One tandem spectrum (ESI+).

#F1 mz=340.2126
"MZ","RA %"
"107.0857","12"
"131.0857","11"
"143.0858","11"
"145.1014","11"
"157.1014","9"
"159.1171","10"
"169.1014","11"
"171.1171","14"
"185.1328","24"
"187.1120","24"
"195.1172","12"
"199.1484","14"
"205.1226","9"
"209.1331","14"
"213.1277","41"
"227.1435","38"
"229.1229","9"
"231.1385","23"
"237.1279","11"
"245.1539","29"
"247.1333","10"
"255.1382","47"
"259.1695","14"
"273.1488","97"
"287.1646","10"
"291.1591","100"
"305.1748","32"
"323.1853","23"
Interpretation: The ion is C18H30NO5+. RT = 8.8 min.
Peak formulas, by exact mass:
- 323.1853 C18H27O5+ (loss of NH3)
- 305.1748 C18H25O4+ (loss of H2O + NH3)
- 291.1591 C17H23O4+ (loss of CH7NO)
- 287.1646 C18H23O3+ (loss of 2 H2O + NH3)
- 273.1488 C17H21O3+ (loss of CH9NO2)
- 259.1695 C17H23O2+ (loss of CH7NO3)
- 255.1382 C17H19O2+ (loss of CH11NO3)
- 247.1333 C15H19O3+ (loss of C3H11NO2)
- 245.1539 C16H21O2+ (loss of C2H9NO3)
- 237.1279 C17H17O+ (loss of CH13NO4)
- 231.1385 C15H19O2+ (loss of C3H11NO3)
- 229.1229 C15H17O2+ (loss of C3H13NO3)
- 227.1435 C16H19O+ (loss of C2H11NO4)
- 213.1277 C15H17O+ (loss of C3H13NO4)
- 209.1331 C16H17+ (loss of C2H13NO5)
- 205.1226 C13H17O2+ (loss of C5H13NO3)
- 199.1484 C15H19+ (loss of C3H11NO5)
- 195.1172 C15H15+ (loss of C3H15NO5)
- 187.1120 C13H15O+ (loss of C5H15NO4)
- 185.1328 C14H17+ (loss of C4H13NO5)
- 171.1171 C13H15+ (loss of C5H15NO5)
- 169.1014 C13H13+ (loss of C5H17NO5)
- 159.1171 C12H15+ (loss of C6H15NO5)
- 157.1014 C12H13+ (loss of C6H17NO5)
- 143.0858 C11H11+ (loss of C7H19NO5)
- 107.0857 C8H11+

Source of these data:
Source given for the study: environmental samples
Instrument: Q Exactive
Study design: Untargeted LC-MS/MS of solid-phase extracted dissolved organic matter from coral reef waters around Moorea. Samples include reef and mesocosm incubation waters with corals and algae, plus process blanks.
Extract: solid-phase extraction (PPL)
Material: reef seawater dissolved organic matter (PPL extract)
Setting: coral reef, Moorea
Dataset: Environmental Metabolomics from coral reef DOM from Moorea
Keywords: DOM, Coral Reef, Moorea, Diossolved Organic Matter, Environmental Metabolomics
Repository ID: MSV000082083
